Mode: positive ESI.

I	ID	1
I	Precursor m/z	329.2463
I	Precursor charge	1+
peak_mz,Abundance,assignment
329.247,999,C22H33O2+ precursor
93.070,226,C7H9+
91.055,203,C7H7+
81.070,202,C6H9+
67.055,182,C5H7+
105.070,175,C8H9+
131.086,174,C10H11+
133.101,171,C10H13+
119.086,168,C9H11+
95.086,162,C7H11+
121.101,151,C9H13+
145.101,140,C11H13+
79.055,139,C6H7+
107.086,133,C8H11+
117.070,118,C9H9+
147.117,114,C11H15+
159.117,104,C12H15+
161.133,96,C12H17+
135.117,93,C10H15+
173.133,86,C13H17+
129.018,84,
311.236,82,C22H31O+ (H2O lost)
END
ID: Composition C22H33O2+; not identified further. Likely class: Fatty Acyls. tR 3.2 min.

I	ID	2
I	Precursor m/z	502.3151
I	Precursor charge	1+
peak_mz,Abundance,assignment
133.101,999,C10H13+
149.096,291,C10H13O+
361.273,289,C23H37O3+
91.055,271,C7H7+ benzyl/tropylium
189.112,190,C9H17O4+
171.102,157,C9H15O3+
81.070,127,C6H9+
79.055,119,C6H7+
57.071,115,C4H9+
93.070,105,C7H9+
85.065,95,C5H9O+
111.081,94,C7H11O+
67.055,89,C5H7+
105.070,89,C8H9+
69.071,75,C5H9+
95.086,74,C7H11+
153.091,71,C9H13O2+
57.034,70,C3H5O+
55.055,61,C4H7+
127.075,58,C7H11O2+
107.086,47,C8H11+
109.065,45,C7H9O+
END
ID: [M+NH4]+ of C29H40O6: CCCc1ccc(C2OC(C(O)CO)C3OC(c4ccc(CCC)cc4)OC(CCC)C3O2)cc1. tR 3.2 min.
Possible structures for C29H40O6 [M+NH4]+ (probability): 91% CCCc1ccc(C2OC(C(O)CO)C3OC(c4ccc(CCC)cc4)OC(CCC)C3O2)cc1; 9% not listed

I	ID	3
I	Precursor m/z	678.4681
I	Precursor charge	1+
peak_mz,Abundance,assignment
184.073,999,C5H15NO4P+
86.097,318,C5H12N+
125.000,207,C2H6O4P+
678.469,70,C35H69NO9P+ precursor
60.081,60,C3H10N+
END
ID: Composition C35H69NO9P+; not identified further. Likely class: Glycerophospholipids. tR 3.2 min.

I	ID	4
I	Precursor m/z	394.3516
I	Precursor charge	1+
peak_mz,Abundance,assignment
195.123,999,C8H19O5+
89.060,951,
377.326,827,C21H45O5+ (NH3 lost)
57.071,747,C4H9+
71.086,553,C5H11+
133.086,371,
85.102,292,C6H13+
184.073,141,
86.097,101,
155.011,99,
177.112,98,
151.096,64,C6H15O4+
69.071,60,C5H9+
107.071,59,C4H11O3+
377.280,57,
130.086,54,
55.055,48,C4H7+
72.081,47,
154.027,45,
264.268,43,
302.003,38,
98.984,37,
END
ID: C21H48NO5+; most likely C21H44O5 as [M+NH4]+. No structure assigned. Likely class: Organooxygen compounds. tR 3.1 min.
Possible structures for C21H44O5 [M+NH4]+ (probability): 30% 2-[2-[2-(2-tridecoxyethoxy)ethoxy]ethoxy]ethanol, CCCCCCCCCCCCCOCCOCCOCCOCCO; 5% 2-[2-[2-[2-(11-methyldodecoxy)ethoxy]ethoxy]ethoxy]ethanol, CC(C)CCCCCCCCCCOCCOCCOCCOCCO; 65% not listed

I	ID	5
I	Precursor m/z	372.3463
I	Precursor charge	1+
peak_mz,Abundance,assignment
69.071,999,C5H9+
83.086,819,C6H11+
95.086,784,C7H11+
81.070,744,C6H9+
97.102,743,C7H13+
319.299,604,
55.055,603,C4H7+
354.336,522,
57.071,494,C4H9+
67.055,494,C5H7+
336.326,462,
109.101,369,C8H13+
111.117,327,C8H15+
71.086,293,C5H11+
355.321,266,C22H43O3+ (NH3 lost)
121.101,214,C9H13+
93.070,177,C7H9+
107.086,175,C8H11+
123.117,168,C9H15+
337.310,168,C22H41O2+ (H2O + NH3 lost)
301.289,163,
119.086,149,
END
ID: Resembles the [M+H]+ spectrum of FA 22:1 amide (m/z 338.3417); the precursor differs by +H2O2. Likely C22H45NO3, observed as [M+H]+. The link is tentative. tR 3.0 min.

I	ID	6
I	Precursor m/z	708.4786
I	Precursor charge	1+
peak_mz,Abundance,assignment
184.073,999,C5H15NO4P+
86.097,299,C5H12N+
125.000,194,C2H6O4P+
60.081,62,C3H10N+
708.481,52,C36H71NO10P+ precursor
END
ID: Composition C36H71NO10P+; not identified further. Likely class: Glycerophospholipids. tR 3.3 min.

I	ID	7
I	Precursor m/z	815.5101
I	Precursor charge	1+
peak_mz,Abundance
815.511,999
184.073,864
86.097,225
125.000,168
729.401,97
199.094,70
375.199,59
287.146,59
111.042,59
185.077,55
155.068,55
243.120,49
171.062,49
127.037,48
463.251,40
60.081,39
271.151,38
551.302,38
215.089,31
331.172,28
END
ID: No confident match or formula. tR 3.0 min.

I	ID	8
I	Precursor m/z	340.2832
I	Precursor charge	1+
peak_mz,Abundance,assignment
340.286,999,C20H38NO3+ precursor
298.274,240,C18H36NO2+ (C2H2O lost)
69.070,207,C5H9+
60.045,176,C2H6NO+
81.070,150,C6H9+
55.055,145,C4H7+
95.086,131,C7H11+
83.086,129,C6H11+
280.264,122,C18H34NO+ (C2H4O2 lost)
67.055,108,C5H7+
57.071,76,C4H9+
97.102,65,C7H13+
142.159,59,C9H20N+
109.101,50,C8H13+
121.101,38,C9H13+
57.034,36,C3H5O+
93.070,34,C7H9+
154.123,31,C9H16NO+
76.040,30,C2H6NO2+
79.055,28,C6H7+
263.237,27,C18H31O+ (C2H7NO2 lost)
91.054,26,C7H7+
END
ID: Composition C20H38NO3+; not identified further. tR 3.1 min.

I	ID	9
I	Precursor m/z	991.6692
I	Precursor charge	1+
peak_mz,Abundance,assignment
184.073,999,C5H15NO4P+
496.339,924,
104.107,802,C5H14NO+
86.097,435,C5H12N+
125.000,229,C2H6O4P+
991.672,110,C48H101N2O14P2+ precursor
478.329,75,C24H49NO6P+
71.074,44,
END
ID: Composition C48H101N2O14P2+; not identified further. Likely class: Glycerophospholipids. tR 2.9 min.

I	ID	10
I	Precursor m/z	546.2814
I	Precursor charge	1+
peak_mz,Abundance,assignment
361.273,999,C23H37O3+
91.055,334,C7H7+
67.055,326,C5H7+
81.070,262,C6H9+
95.086,232,C7H11+
93.070,227,C7H9+
79.055,226,C6H7+
88.040,189,C3H6NO2+
105.070,183,C8H9+
119.086,174,C9H11+
98.985,169,H4O4P+
104.107,155,C5H14NO+
184.073,154,C5H15NO4P+
69.070,111,C5H9+
203.179,103,C15H23+
107.086,93,C8H11+
86.097,89,C5H12N+
133.101,89,C10H13+
55.055,88,C4H7+
131.086,83,C10H11+
269.227,81,C20H29+
121.101,80,C9H13+
END
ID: Lipid LPS 20:4 (C26H44NO9P, [M+H]+); chains and positions are not fixed. tR 3.5 min.

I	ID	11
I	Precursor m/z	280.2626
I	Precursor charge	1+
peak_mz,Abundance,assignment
95.086,999,C7H11+
280.263,948,C18H34NO+ precursor
81.070,899,C6H9+
263.236,765,C18H31O+ (NH3 lost)
69.070,710,C5H9+
67.055,667,C5H7+
55.055,497,C4H7+
83.086,474,C6H11+
109.101,471,C8H13+
245.226,456,C18H29+ (H2O + NH3 lost)
97.102,289,C7H13+
93.070,227,C7H9+
123.117,208,C9H15+
107.086,202,C8H11+
121.101,196,C9H13+
57.071,196,C4H9+
147.117,165,C11H15+
79.055,160,C6H7+
119.086,159,C9H11+
97.065,156,C6H9O+
133.102,151,C10H13+
105.070,147,C8H9+
END
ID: Composition C18H34NO+; not identified further. Likely class: Fatty Acyls. tR 3.1 min.

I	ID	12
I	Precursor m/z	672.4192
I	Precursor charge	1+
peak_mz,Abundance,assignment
613.347,999,C30H55NaO9P+ (C3H9N lost)
86.097,862,C5H12N+
672.420,553,C33H64NNaO9P+ precursor
489.355,508,C28H50NaO5+
184.073,507,
146.982,446,C2H5NaO4P+
67.055,327,C5H7+
109.102,255,C8H13+
57.071,157,C4H9+
71.074,143,
81.070,139,C6H9+
125.000,134,
95.086,107,C7H11+
531.403,94,C31H56NaO5+
71.086,90,C5H11+
85.102,64,C6H13+
89.060,62,
79.055,56,C6H7+
55.055,53,C4H7+
83.086,49,C6H11+
133.086,48,
91.055,47,C7H7+
END
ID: Composition C33H64NNaO9P+; not identified further. Likely class: Glycerophospholipids. tR 3.3 min.

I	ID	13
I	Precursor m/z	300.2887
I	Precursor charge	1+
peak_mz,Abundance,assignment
300.289,999,C18H38NO2+ precursor
62.061,381,C2H8NO+
272.294,298,C17H38NO+ (CO lost)
57.071,295,C4H9+
282.279,231,C18H36NO+ (H2O lost)
72.045,202,C3H6NO+
71.086,152,C5H11+
90.055,94,C3H8NO2+
85.102,84,C6H13+
95.086,48,C7H11+
69.070,35,C5H9+
81.070,29,C6H9+
55.055,28,C4H7+
283.263,25,C18H35O2+ (NH3 lost)
67.055,25,C5H7+
83.086,16,C6H11+
79.055,14,
120.081,13,
END
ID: Fragments are those of a N-acylethanolamine. Mass fits NAE 16:0, C18H37NO2, as [M+H]+. tR 3.2 min.

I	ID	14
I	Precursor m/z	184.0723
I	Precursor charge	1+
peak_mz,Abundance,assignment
184.073,999,C5H15NO4P+ precursor
86.097,609,C5H12N+ (H3PO4 lost)
125.000,451,C2H6O4P+ (C3H9N lost)
72.081,177,C4H10N+
60.081,107,C3H10N+
113.108,81,
100.076,71,C5H10NO+ (H5O3P lost)
101.079,65,
73.085,62,
98.985,60,H4O4P+ (C5H11N lost)
71.073,50,
57.071,42,C4H9+
142.050,30,
104.107,28,C5H14NO+ (HPO3 lost)
58.074,25,
118.967,20,
141.983,18,
END
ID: Composition C5H15NO4P+; not identified further. Possibly formed in the source. tR 2.9 min.

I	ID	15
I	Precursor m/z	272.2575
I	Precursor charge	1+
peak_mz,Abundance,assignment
272.258,999,C16H34NO2+ precursor
244.263,440,C15H34NO+ (CO lost)
57.071,247,C4H9+
72.045,200,C3H6NO+
62.061,188,C2H8NO+
254.248,164,C16H32NO+ (H2O lost)
71.086,137,C5H11+
90.055,102,C3H8NO2+
85.102,69,C6H13+
226.253,21,C15H32N+ (CH2O2 lost)
END
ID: Level 3: NAE 14:0 | C16H33NO2 | [M+H]+. tR 3.0 min.

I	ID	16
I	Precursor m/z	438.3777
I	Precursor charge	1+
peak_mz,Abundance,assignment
239.149,999,C10H23O6+
89.060,969,
133.086,479,
57.071,248,C4H9+
421.352,226,C23H49O6+ (NH3 lost)
71.086,195,C5H11+
266.284,149,
85.102,129,C6H13+
177.112,109,
284.294,76,
420.285,56,
151.097,50,C6H15O4+
130.086,43,
98.984,41,
195.122,34,
69.071,34,
155.010,33,
340.292,32,
84.081,30,
END
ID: C23H52NO6+; most likely C23H48O6 as [M+NH4]+. No structure assigned. Likely class: Organooxygen compounds. tR 3.1 min.
Possible structures for C23H48O6 [M+NH4]+ (probability): 30% 2-[2-[2-[2-(2-tridecoxyethoxy)ethoxy]ethoxy]ethoxy]ethanol, CCCCCCCCCCCCCOCCOCCOCCOCCOCCO; 70% not listed

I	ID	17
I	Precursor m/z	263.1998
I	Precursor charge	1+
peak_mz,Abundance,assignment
263.200,999,C17H27O2+ precursor
93.070,619,C7H9+
119.086,580,C9H11+
91.055,510,C7H7+
105.070,509,C8H9+
133.101,460,C10H13+
79.055,431,C6H7+
81.070,425,C6H9+
67.055,346,C5H7+
55.055,260,C4H7+
107.086,248,C8H11+
245.190,219,C17H25O+ (H2O lost)
161.096,205,C11H13O+
131.085,204,C10H11+
95.086,203,C7H11+
147.117,201,C11H15+
193.122,187,C12H17O2+ (C5H10 lost)
161.132,177,C12H17+
117.070,168,C9H9+
121.101,161,C9H13+
69.070,148,C5H9+
179.107,146,C11H15O2+ (C6H12 lost)
END
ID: Composition C17H27O2+; not identified further. tR 2.9 min.

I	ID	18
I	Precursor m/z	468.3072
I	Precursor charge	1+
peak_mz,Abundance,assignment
327.289,999,C20H39O3+
62.061,311,C2H8NO+
57.071,274,C4H9+
89.060,243,C4H9O2+
85.029,219,C4H5O2+
283.174,171,
71.086,161,C5H11+
296.294,126,
184.073,119,C5H15NO4P+
95.086,115,C7H11+
85.102,109,C6H13+
104.107,102,C5H14NO+
98.985,95,H4O4P+
133.086,91,C6H13O3+
81.070,88,C6H9+
69.071,75,C5H9+
407.254,71,
86.097,67,C5H12N+
83.086,61,C6H11+
57.034,56,C3H5O+
109.102,55,C8H13+
468.311,54,C22H47NO7P+ precursor
END
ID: Composition C22H47NO7P+; not identified further. Likely class: Glycerophospholipids. tR 3.1 min.

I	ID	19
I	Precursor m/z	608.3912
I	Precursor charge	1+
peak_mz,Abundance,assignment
184.073,999,C5H15NO4P+
86.097,332,C5H12N+
125.000,208,C2H6O4P+
467.377,151,C28H51O5+
608.393,120,C30H59NO9P+ precursor
67.055,73,C5H7+
60.081,62,C3H10N+
109.101,52,C8H13+
57.071,50,C4H9+
81.070,49,C6H9+
71.073,34,
341.304,32,
71.086,31,
END
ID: Composition C30H59NO9P+; not identified further. Likely class: Glycerophospholipids. tR 3.1 min.

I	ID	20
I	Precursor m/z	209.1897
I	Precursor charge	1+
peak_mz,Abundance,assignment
209.190,999,C14H25O+ precursor
153.127,508,C10H17O+ (C4H8 lost)
95.086,312,C7H11+
125.096,303,C8H13O+ (C6H12 lost)
135.117,255,C10H15+ (C4H10O lost)
107.086,194,C8H11+
57.071,178,C4H9+
83.086,168,C6H11+
109.101,156,C8H13+
85.102,141,C6H13+
111.081,102,C7H11O+ (C7H14 lost)
121.101,101,C9H13+ (C5H12O lost)
69.070,98,C5H9+
167.143,90,C11H19O+ (C3H6 lost)
93.070,89,C7H9+
59.050,84,C3H7O+
191.179,81,C14H23+ (H2O lost)
97.065,71,C6H9O+
55.055,67,C4H7+
67.055,64,C5H7+
81.070,64,C6H9+
83.050,55,C5H7O+
END
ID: Composition C14H25O+; not identified further. tR 2.8 min.
Possible structures for C14H26O2 [M+H-H2O]+ (probability): 30% 2,4,7,9-Tetramethyl-5-decyne-4,7-diol, CC(C)CC(C)(O)C#CC(C)(O)CC(C)C; 70% not listed

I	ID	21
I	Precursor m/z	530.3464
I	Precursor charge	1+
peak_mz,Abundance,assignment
133.101,999,C10H13+
149.096,230,C10H13O+
189.112,229,C9H17O4+
171.102,177,C9H15O3+
91.055,170,C7H7+
85.065,101,C5H9O+
57.071,90,C4H9+
485.290,76,C29H41O6+ (C2H7N lost)
111.081,72,C7H11O+
127.075,70,C7H11O2+
153.091,67,C9H13O2+
337.201,57,C19H29O5+
69.070,52,C5H9+
81.070,51,C6H9+
69.034,45,C4H5O+
79.055,44,C6H7+
57.034,42,C3H5O+
105.070,39,
85.029,36,
147.080,36,
93.070,35,
109.065,34,
END
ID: C31H48NO6+; most likely C31H44O6 as [M+NH4]+. No structure assigned. Likely class: Benzene and substituted derivatives. tR 3.2 min.

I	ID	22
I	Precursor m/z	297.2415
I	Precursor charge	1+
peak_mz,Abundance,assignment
183.138,999,C11H19O2+
279.231,935,C18H31O2+ (H2O lost)
81.070,836,C6H9+
95.086,714,C7H11+
67.055,667,C5H7+
69.070,501,C5H9+
71.086,402,C5H11+
109.102,381,C8H13+
93.070,359,C7H9+
57.071,298,C4H9+
55.055,296,C4H7+
83.086,288,C6H11+
121.101,273,C9H13+
251.237,272,C17H31O+ (CH2O2 lost)
55.019,252,C3H3O+
153.127,252,C10H17O+
261.221,252,C18H29O+ (2 H2O lost)
107.086,243,C8H11+
79.055,236,C6H7+
135.117,234,C10H15+
99.081,192,C6H11O+
233.227,155,C17H29+ (CH2O2 + H2O lost)
END
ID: Composition C18H33O3+; not identified further. tR 3.0 min.

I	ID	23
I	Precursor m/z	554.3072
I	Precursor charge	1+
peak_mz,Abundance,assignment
413.283,999,C23H42O4P+
91.055,360,C7H7+
67.055,341,C5H7+
142.026,314,C2H9NO4P+
79.055,235,C6H7+
57.071,227,C4H9+
81.070,221,C6H9+
93.070,195,C7H9+
72.081,191,C4H10N+
105.070,189,C8H9+
71.086,183,C5H11+
95.086,174,C7H11+
184.073,165,C5H15NO4P+
101.024,152,C4H5O3+
313.274,142,C19H37O3+
117.070,124,C9H9+
85.102,112,C6H13+
86.097,110,C5H12N+
104.107,106,C5H14NO+
57.034,105,C3H5O+
175.060,105,
119.086,86,C9H11+
END
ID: Composition C25H49NO10P+; not identified further. Likely class: Glycerophospholipids. tR 2.9 min.

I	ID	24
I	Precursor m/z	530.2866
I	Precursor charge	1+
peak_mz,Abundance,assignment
103.039,999,C4H7O3+
389.267,942,
91.055,618,C7H7+
389.306,599,C25H41O3+
67.055,544,C5H7+
57.034,521,C3H5O+
93.070,448,C7H9+
79.055,447,C6H7+
81.070,414,C6H9+
95.086,332,C7H11+
105.070,331,C8H9+
119.086,310,C9H11+
203.179,225,C15H23+
69.070,190,C5H9+
107.086,172,C8H11+
133.101,171,C10H13+
55.055,163,C4H7+
157.049,150,C7H9O4+
117.070,141,C9H9+
269.227,130,C20H29+
131.086,124,C10H11+
121.101,116,C9H13+
END
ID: Composition C26H45NO8P+; not identified further. Likely class: Glycerophospholipids. tR 2.9 min.

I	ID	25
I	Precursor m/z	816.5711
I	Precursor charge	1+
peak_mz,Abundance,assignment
184.073,999,
86.097,302,C5H12N+
125.000,206,
60.081,60,C3H10N+
185.077,52,
816.572,35,C42H84NNaO10P+ precursor
71.074,33,
98.984,31,
END
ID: Composition C42H84NNaO10P+; not identified further. Another ion of the same compound would help confirm this. tR 3.5 min.

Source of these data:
Organism: Golden Syrian hamster
Mass spectrometer: Q Exactive Plus
Material: liver
Method: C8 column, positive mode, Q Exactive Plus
Treatment: antibiotics
Health: infected with Leishmania donovani
Dataset: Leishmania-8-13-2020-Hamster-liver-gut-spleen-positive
